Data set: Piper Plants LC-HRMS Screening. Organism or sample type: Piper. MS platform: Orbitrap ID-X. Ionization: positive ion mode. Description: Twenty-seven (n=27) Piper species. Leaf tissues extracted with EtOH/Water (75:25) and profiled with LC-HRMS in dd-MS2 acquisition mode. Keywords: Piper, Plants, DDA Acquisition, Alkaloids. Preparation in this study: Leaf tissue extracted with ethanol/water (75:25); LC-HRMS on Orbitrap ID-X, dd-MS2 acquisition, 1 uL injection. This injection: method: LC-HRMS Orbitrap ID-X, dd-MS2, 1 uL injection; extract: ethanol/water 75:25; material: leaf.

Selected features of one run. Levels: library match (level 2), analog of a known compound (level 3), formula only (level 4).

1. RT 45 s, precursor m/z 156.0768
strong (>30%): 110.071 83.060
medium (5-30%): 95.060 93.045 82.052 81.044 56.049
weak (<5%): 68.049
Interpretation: C6H9N3O2, seen as [M+H]+. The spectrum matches histidine, NC(Cc1cnc[nH]1)C(=O)O (MSI level 2). Isomers are not excluded. Compound class: Carboxylic acids and derivatives.
Peaks:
- 110.071 C5H8N3+ histidine immonium
- 95.060 C5H7N2+ loss of CH3NO2
- 93.045 C5H5N2+ loss of CH5NO2
- 83.060 C4H7N2+ loss of C2H3NO2
- 81.044 C4H5N2+ loss of C2H5NO2
- 68.049 C4H6N+ loss of C2H4N2O2
- 56.049 C3H6N+

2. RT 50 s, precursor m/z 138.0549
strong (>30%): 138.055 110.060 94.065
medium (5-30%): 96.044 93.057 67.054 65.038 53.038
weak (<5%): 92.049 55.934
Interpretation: The ion is C7H8NO2+. Likely class: Pyridines and derivatives. (p = 1.00).
Peaks:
- 138.055 C7H8NO2+ (precursor)
- 110.060 C6H8NO+ loss of CO
- 96.044 C5H6NO+ loss of C2H2O
- 94.065 C6H8N+ loss of CO2
- 92.049 C6H6N+ loss of CH2O2
- 67.054 C5H7+ loss of C2HNO2
- 65.038 C5H5+ loss of C2H3NO2
- 53.038 C4H5+ loss of C3H3NO2

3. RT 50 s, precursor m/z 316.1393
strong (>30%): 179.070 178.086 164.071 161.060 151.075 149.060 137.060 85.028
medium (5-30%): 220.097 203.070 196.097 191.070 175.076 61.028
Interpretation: The ion is C14H22NO7+. (p = 1.00).
Peaks:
- 220.097 C12H14NO3+ loss of C2H8O4
- 203.070 C12H11O3+
- 196.097 C10H14NO3+
- 191.070 C11H11O3+
- 179.070 C10H11O3+
- 178.086 C10H12NO2+
- 175.076 C11H11O2+
- 164.071 C9H10NO2+
- 161.060 C10H9O2+
- 151.075 C9H11O2+
- 149.060 C9H9O2+
- 137.060 C8H9O2+
- 85.028 C4H5O2+
- 61.028 C2H5O2+

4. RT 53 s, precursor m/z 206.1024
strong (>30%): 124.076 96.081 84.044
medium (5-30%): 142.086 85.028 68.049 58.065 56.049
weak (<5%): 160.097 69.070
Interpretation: Likely formula C8H15NO5 ([M+H]+, ion C8H16NO5+). Likely class: Carboxylic acids and derivatives. (p = 1.00).
Candidates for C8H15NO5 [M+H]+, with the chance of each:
- 2-(2-hydroxypropylamino)pentanedioic acid, CC(O)CNC(CCC(=O)O)C(=O)O, p=19%
- other, p=81%
Peaks:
- 160.097 C7H14NO3+ loss of CH2O2
- 142.086 C7H12NO2+ loss of CH2O2 + H2O
- 124.076 C7H10NO+ loss of CH6O4
- 96.081 C6H10N+
- 85.028 C4H5O2+
- 84.044 C4H6NO+
- 69.070 C5H9+
- 68.049 C4H6N+
- 58.065 C3H8N+
- 56.049 C3H6N+

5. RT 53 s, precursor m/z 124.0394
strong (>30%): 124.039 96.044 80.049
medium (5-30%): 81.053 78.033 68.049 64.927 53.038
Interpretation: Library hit: nicotinic acid; C6H5NO2; [M+H]+; O=C(O)c1cccnc1. The isomer Isonicotinic acid (O=C(O)c1ccncc1) fits about as well.
Peaks:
- 124.039 C6H6NO2+ (precursor)
- 96.044 C5H6NO+ loss of CO
- 80.049 C5H6N+ loss of CO2
- 78.033 C5H4N+ loss of CH2O2
- 68.049 C4H6N+ loss of C2O2
- 53.038 C4H5+ loss of C2HNO2

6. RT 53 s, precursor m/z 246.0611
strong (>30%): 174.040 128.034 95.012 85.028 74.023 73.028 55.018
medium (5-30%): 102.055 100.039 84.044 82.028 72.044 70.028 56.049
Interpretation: The ion is C9H12NO7+. Likely class: Carboxylic acids and derivatives. (p = 0.96).
Peaks:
- 174.040 C6H8NO5+ loss of C3H4O2
- 128.034 C5H6NO3+
- 102.055 C4H8NO2+
- 100.039 C4H6NO2+
- 95.012 C5H3O2+
- 85.028 C4H5O2+
- 84.044 C4H6NO+
- 82.028 C4H4NO+
- 74.023 C2H4NO2+
- 73.028 C3H5O2+
- 72.044 C3H6NO+
- 70.028 C3H4NO+
- 56.049 C3H6N+
- 55.018 C3H3O+

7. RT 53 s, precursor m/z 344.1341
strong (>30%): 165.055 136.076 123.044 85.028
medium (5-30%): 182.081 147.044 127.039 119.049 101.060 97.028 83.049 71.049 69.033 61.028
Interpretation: The ion is C15H22NO8+. (p = 1.00).
Peaks:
- 182.081 C9H12NO3+
- 165.055 C9H9O3+
- 147.044 C9H7O2+
- 136.076 C8H10NO+
- 127.039 C6H7O3+
- 123.044 C7H7O2+
- 119.049 C8H7O+
- 101.060 C5H9O2+
- 97.028 C5H5O2+
- 85.028 C4H5O2+
- 83.049 C5H7O+
- 71.049 C4H7O+
- 69.033 C4H5O+
- 61.028 C2H5O2+

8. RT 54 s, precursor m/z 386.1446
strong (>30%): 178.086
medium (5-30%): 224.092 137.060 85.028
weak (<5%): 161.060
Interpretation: The ion is C17H24NO9+. (p = 1.00).
Peaks:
- 224.092 C11H14NO4+
- 178.086 C10H12NO2+
- 137.060 C8H9O2+
- 85.028 C4H5O2+

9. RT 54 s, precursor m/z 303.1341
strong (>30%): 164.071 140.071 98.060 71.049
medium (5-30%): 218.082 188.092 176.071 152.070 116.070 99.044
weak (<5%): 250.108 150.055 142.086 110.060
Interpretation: Likely formula C16H18N2O4 ([M+H]+, ion C16H19N2O4+). (p = 0.94).
Candidates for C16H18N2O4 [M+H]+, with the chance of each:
- Cc1ncc(CO)c(C2NCCc3cc(O)c(O)cc32)c1O, p=24%
- N=C(CCc1noc2c1C(=O)CCC2)C1=C(O)CCCC1=O, p=5%
- Cc1cc(O)c(C2NCCc3cc(O)c(O)cc32)c(=O)n1C (in silico), p=3%
- other, p=68%
Peaks:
- 188.092 C8H14NO4+
- 176.071 C10H10NO2+
- 164.071 C9H10NO2+
- 152.070 C8H10NO2+
- 150.055 C8H8NO2+
- 140.071 C7H10NO2+
- 116.070 C5H10NO2+
- 110.060 C6H8NO+
- 99.044 C5H7O2+
- 98.060 C5H8NO+
- 71.049 C4H7O+

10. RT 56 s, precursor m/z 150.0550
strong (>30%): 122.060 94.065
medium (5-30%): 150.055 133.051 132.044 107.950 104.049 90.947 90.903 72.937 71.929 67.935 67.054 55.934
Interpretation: The ion is C8H8NO2+. (p = 1.00).
Peaks:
- 150.055 C8H8NO2+ (precursor)
- 132.044 C8H6NO+ loss of H2O
- 122.060 C7H8NO+ loss of CO
- 104.049 C7H6N+ loss of CH2O2
- 94.065 C6H8N+ loss of C2O2
- 67.054 C5H7+ loss of C3HNO2

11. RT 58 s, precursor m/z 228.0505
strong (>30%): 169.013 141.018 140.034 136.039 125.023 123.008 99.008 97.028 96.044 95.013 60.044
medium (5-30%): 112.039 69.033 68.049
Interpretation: The ion is C9H10NO6+. (p = 0.94).
Peaks:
- 169.013 C7H5O5+ loss of C2H5NO
- 141.018 C6H5O4+ loss of C3H5NO2
- 140.034 C6H6NO3+ loss of C3H4O3
- 136.039 C7H6NO2+ loss of C2H4O4
- 125.023 C6H5O3+
- 112.039 C5H6NO2+
- 99.008 C4H3O3+
- 97.028 C5H5O2+
- 96.044 C5H6NO+
- 95.013 C5H3O2+
- 69.033 C4H5O+
- 68.049 C4H6N+
- 60.044 C2H6NO+

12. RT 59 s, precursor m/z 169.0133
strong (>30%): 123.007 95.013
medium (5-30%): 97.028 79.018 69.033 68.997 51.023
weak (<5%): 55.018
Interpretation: The ion is C7H5O5+. (p = 1.00).
Peaks:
- 97.028 C5H5O2+ loss of C2O3
- 95.013 C5H3O2+ loss of C2H2O3
- 79.018 C5H3O+ loss of C2H2O4
- 69.033 C4H5O+ loss of C3O4
- 68.997 C3HO2+
- 51.023 C4H3+

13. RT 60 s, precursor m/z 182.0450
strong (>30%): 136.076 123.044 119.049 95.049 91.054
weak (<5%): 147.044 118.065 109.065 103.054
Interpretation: Tentative composition C8H8NO4+. (p = 0.53).
Peaks:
- 123.044 C7H7O2+ loss of CHNO2
- 95.049 C6H7O+ loss of C2HNO3
- 91.054 C7H7+ loss of CHNO4

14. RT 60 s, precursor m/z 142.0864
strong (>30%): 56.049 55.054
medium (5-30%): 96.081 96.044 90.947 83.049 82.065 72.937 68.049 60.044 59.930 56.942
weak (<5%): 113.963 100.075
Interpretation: The ion is C7H12NO2+. Possibly formed in the source. (p = 1.00).
Peaks:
- 100.075 C5H10NO+ loss of C2H2O
- 96.081 C6H10N+ loss of CH2O2
- 96.044 C5H6NO+ loss of C2H6O
- 83.049 C5H7O+ loss of C2H5NO
- 82.065 C5H8N+ loss of C2H4O2
- 68.049 C4H6N+ loss of C3H6O2
- 60.044 C2H6NO+ loss of C5H6O
- 56.049 C3H6N+ loss of C4H6O2
- 55.054 C4H7+ loss of C3H5NO2

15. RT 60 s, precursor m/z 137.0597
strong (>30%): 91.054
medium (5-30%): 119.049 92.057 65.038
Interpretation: The ion is C8H9O2+. Possibly formed in the source. (p = 1.00).
Peaks:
- 119.049 C8H7O+ loss of H2O
- 91.054 C7H7+ loss of CH2O2
- 65.038 C5H5+ loss of C3H4O2

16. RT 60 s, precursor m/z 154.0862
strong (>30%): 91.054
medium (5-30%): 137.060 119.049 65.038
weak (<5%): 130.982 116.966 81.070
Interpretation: Putatively Dopamine (C8H11NO2, [M+H]+): c1cc(O)c(O)cc1CCN A positional isomer or stereoisomer could give the same spectrum.
Peaks:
- 137.060 C8H9O2+ loss of NH3
- 119.049 C8H7O+ loss of H2O + NH3
- 91.054 C7H7+ benzyl/tropylium
- 81.070 C6H9+ loss of C2H3NO2
- 65.038 C5H5+ loss of C3H7NO2

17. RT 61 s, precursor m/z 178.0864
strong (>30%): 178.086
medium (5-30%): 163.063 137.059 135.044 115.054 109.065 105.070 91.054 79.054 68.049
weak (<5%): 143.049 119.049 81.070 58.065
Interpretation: The ion is C10H12NO2+. (p = 1.00).
Peaks:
- 178.086 C10H12NO2+ (precursor)
- 163.063 C9H9NO2+•
- 143.049 C10H7O+ loss of H2O + NH3
- 137.059 C8H9O2+ loss of C2H3N
- 135.044 C8H7O2+ loss of C2H5N
- 119.049 C8H7O+ loss of C2H5NO
- 115.054 C9H7+ loss of CH5NO2
- 109.065 C7H9O+ loss of C3H3NO
- 105.070 C8H9+ loss of C2H3NO2
- 91.054 C7H7+ loss of C3H5NO2
- 81.070 C6H9+ loss of C4H3NO2
- 79.054 C6H7+ loss of C4H5NO2
- 68.049 C4H6N+
- 58.065 C3H8N+

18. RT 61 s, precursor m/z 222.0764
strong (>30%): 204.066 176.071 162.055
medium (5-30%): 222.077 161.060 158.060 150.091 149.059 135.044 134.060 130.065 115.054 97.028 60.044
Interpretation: The ion is C11H12NO4+. (p = 1.00).
Peaks:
- 222.077 C11H12NO4+ (precursor)
- 204.066 C11H10NO3+ loss of H2O
- 176.071 C10H10NO2+ loss of CH2O2
- 162.055 C9H8NO2+ loss of C2H4O2
- 161.060 C10H9O2+ loss of CH3NO2
- 158.060 C10H8NO+ loss of CH2O2 + H2O
- 150.091 C9H12NO+ loss of C2O3
- 149.059 C9H9O2+ loss of C2H3NO2
- 135.044 C8H7O2+ loss of C3H5NO2
- 134.060 C8H8NO+ loss of C3H4O3
- 130.065 C9H8N+ loss of C2H4O4
- 115.054 C9H7+
- 97.028 C5H5O2+
- 60.044 C2H6NO+

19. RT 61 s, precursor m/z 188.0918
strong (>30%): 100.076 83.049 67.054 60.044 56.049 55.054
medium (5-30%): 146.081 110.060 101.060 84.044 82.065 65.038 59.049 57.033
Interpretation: The ion is C8H14NO4+. (p = 1.00).
Peaks:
- 146.081 C6H12NO3+ loss of C2H2O
- 110.060 C6H8NO+ loss of C2H6O3
- 101.060 C5H9O2+ loss of C3H5NO2
- 100.076 C5H10NO+ loss of C3H4O3
- 84.044 C4H6NO+
- 83.049 C5H7O+
- 82.065 C5H8N+
- 67.054 C5H7+
- 65.038 C5H5+
- 60.044 C2H6NO+
- 59.049 C3H7O+
- 57.033 C3H5O+
- 56.049 C3H6N+
- 55.054 C4H7+

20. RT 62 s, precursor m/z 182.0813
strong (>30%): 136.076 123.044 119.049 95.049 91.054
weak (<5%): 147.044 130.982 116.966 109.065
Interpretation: C9H11NO3, seen as [M+H]+. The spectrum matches Tyrosine, NC(Cc1ccc(O)cc1)C(=O)O (MSI level 2).
Peaks:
- 136.076 C8H10NO+ tyrosine immonium
- 123.044 C7H7O2+ loss of C2H5NO
- 119.049 C8H7O+ loss of CH5NO2
- 95.049 C6H7O+ loss of C3H5NO2
- 91.054 C7H7+ benzyl/tropylium

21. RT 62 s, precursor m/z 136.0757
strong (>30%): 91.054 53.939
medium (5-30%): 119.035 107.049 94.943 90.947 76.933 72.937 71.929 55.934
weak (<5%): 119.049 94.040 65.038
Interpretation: The ion is C8H10NO+. Possibly formed in the source. (p = 0.99).
Peaks:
- 119.049 C8H7O+ loss of NH3
- 107.049 C7H7O+ loss of CH3N
- 91.054 C7H7+ loss of CH3NO

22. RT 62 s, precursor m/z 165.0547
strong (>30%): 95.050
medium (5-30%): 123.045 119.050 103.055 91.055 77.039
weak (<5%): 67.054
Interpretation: The ion is C9H9O3+. (p = 1.00).
Peaks:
- 123.045 C7H7O2+ loss of C2H2O
- 119.050 C8H7O+ loss of CH2O2
- 103.055 C8H7+ loss of CH2O3
- 95.050 C6H7O+ loss of C3H2O2
- 91.055 C7H7+ loss of C2H2O3
- 77.039 C6H5+ loss of C3H4O3

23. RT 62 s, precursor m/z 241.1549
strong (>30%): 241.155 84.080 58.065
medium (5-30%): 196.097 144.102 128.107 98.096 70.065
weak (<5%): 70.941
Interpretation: The ion is C12H21N2O3+. Likely class: Carboxylic acids and derivatives. (p = 1.00).
Candidates, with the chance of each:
- N,N-dimethyl-prolyl-proline, C[N+]1(C)CCCC1C(=O)N1CCCC1C(=O)O as [M]+, p=30%
- CN(C)CCC=CC(=O)N1CCCC1C(=O)O as [M+H]+ (in silico), p=3%
- other, p=67%
Peaks:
- 241.155 C12H21N2O3+ (precursor)
- 196.097 C10H14NO3+ loss of C2H7N
- 144.102 C7H14NO2+ loss of C5H7NO
- 128.107 C7H14NO+
- 98.096 C6H12N+
- 84.080 C5H10N+
- 70.065 C4H8N+
- 58.065 C3H8N+

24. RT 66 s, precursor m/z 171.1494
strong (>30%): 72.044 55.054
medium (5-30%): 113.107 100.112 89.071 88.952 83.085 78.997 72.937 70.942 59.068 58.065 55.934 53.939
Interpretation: Likely formula C9H18N2O ([M+H]+, ion C9H19N2O+). (p = 0.98).
Candidates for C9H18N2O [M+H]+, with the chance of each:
- 3-Cyclohexyl-1,1-dimethylurea, CN(C)C(=O)NC1CCCCC1, p=31%
- other, p=69%
Peaks:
- 113.107 C6H13N2+ loss of C3H6O
- 100.112 C6H14N+ loss of C3H5NO
- 89.071 C3H9N2O+ loss of C6H10
- 83.085 C6H11+ loss of C3H8N2O
- 72.044 C3H6NO+ loss of C6H13N
- 58.065 C3H8N+
- 55.054 C4H7+

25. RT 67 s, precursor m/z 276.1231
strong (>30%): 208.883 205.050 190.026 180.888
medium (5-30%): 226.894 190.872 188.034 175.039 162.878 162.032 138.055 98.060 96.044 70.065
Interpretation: Likely formula C15H17NO4 ([M+H]+, ion C15H18NO4+). (p = 0.98).
Candidates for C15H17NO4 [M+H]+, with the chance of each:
- COc1cc2c(cc1C=CC(=O)N1CCCC1)OCO2, p=22%
- COc1cc(C=CC(=O)N2CCCC2)cc2c1OCO2, p=5%
- other, p=73%
Peaks:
- 205.050 C11H9O4+ loss of C4H9N
- 190.026 C10H6O4+•
- 188.034 C10H6NO3+ loss of C5H12O
- 175.039 C10H7O3+
- 138.055 C7H8NO2+
- 98.060 C5H8NO+
- 96.044 C5H6NO+
- 70.065 C4H8N+

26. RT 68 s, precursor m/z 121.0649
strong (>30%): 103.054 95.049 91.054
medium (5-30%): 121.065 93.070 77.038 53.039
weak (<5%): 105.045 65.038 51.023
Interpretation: The ion is C8H9O+. (p = 1.00).
Peaks:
- 121.065 C8H9O+ (precursor)
- 103.054 C8H7+ loss of H2O
- 95.049 C6H7O+ loss of C2H2
- 93.070 C7H9+ loss of CO
- 91.054 C7H7+ loss of CH2O
- 77.038 C6H5+ loss of C2H4O
- 53.039 C4H5+ loss of C4H4O
- 51.023 C4H3+ loss of C4H6O

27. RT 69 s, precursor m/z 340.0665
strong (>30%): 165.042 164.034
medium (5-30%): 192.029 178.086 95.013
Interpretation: Tentative composition C14H14NO9+. (p = 0.58).
Peaks:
- 192.029 C9H6NO4+
- 178.086 C10H12NO2+
- 165.042 C8H7NO3+•
- 164.034 C8H6NO3+
- 95.013 C5H3O2+

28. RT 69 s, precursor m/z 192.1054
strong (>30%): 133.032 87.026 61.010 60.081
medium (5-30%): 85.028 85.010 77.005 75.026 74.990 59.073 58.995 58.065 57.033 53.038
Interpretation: The ion is C8H18NO2S+. (p = 0.99).
Candidates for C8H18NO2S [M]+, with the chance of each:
- [(1S)-1-carboxy-3-methylsulfanylpropyl]-trimethylazanium, CSCCC(C(=O)O)[N+](C)(C)C, p=24%
- other, p=76%
Peaks:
- 133.032 C5H9O2S+ loss of C3H9N
- 87.026 C4H7S+
- 85.028 C4H5O2+
- 85.010 C4H5S+
- 77.005 C2H5OS+
- 75.026 C3H7S+
- 74.990 C2H3OS+
- 61.010 C2H5S+
- 60.081 C3H10N+
- 58.995 C2H3S+
- 58.065 C3H8N+
- 57.033 C3H5O+
- 53.038 C4H5+

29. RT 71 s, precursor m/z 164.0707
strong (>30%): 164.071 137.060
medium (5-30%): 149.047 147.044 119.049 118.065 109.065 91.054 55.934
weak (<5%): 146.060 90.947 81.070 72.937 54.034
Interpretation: The ion is C9H10NO2+. (p = 1.00).
Peaks:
- 164.071 C9H10NO2+ (precursor)
- 149.047 C8H7NO2+•
- 147.044 C9H7O2+ loss of NH3
- 146.060 C9H8NO+ loss of H2O
- 137.060 C8H9O2+ loss of HCN
- 119.049 C8H7O+ loss of CH3NO
- 118.065 C8H8N+ loss of CH2O2
- 109.065 C7H9O+ loss of C2HNO
- 91.054 C7H7+ loss of C2H3NO2
- 81.070 C6H9+ loss of C3HNO2
- 54.034 C3H4N+

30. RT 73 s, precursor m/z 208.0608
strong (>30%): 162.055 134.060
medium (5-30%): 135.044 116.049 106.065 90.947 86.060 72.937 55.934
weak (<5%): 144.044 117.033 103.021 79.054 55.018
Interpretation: The ion is C10H10NO4+. (p = 1.00).
Candidates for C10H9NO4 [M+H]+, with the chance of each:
- JS-1, O=C(O)C1Cc2cc(O)c(O)cc2C=N1, p=13%
- 6,8-dihydroxy-3,4-dihydroisoquinoline-3-carboxylic acid, O=C(O)C1Cc2cc(O)cc(O)c2C=N1, p=7%
- other, p=80%
Peaks:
- 162.055 C9H8NO2+ loss of CH2O2
- 135.044 C8H7O2+ loss of C2H3NO2
- 134.060 C8H8NO+ loss of C2H2O3
- 116.049 C8H6N+ loss of C2H4O4
- 106.065 C7H8N+
- 79.054 C6H7+

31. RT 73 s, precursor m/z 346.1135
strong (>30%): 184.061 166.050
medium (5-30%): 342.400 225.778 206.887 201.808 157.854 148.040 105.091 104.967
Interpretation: Likely formula C14H19NO9 ([M+H]+, ion C14H20NO9+). (p = 0.96).
Peaks:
- 184.061 C8H10NO4+
- 166.050 C8H8NO3+
- 148.040 C8H6NO2+
- 105.091 C5H13O2+

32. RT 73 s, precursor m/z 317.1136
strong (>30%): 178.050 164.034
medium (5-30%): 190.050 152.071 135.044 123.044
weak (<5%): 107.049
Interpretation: Tentative composition C16H17N2O5+. (p = 0.83).
Peaks:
- 190.050 C10H8NO3+
- 178.050 C9H8NO3+
- 164.034 C8H6NO3+
- 152.071 C8H10NO2+
- 135.044 C8H7O2+
- 123.044 C7H7O2+

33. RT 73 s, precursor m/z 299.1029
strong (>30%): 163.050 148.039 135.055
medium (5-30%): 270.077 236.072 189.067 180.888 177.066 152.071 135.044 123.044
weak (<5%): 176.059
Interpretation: Tentative composition C16H15N2O4+. (p = 0.66).
Peaks:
- 177.066 C9H9N2O2+
- 163.050 C8H7N2O2+
- 152.071 C8H10NO2+
- 148.039 C8H6NO2+
- 135.055 C7H7N2O+
- 135.044 C8H7O2+
- 123.044 C7H7O2+
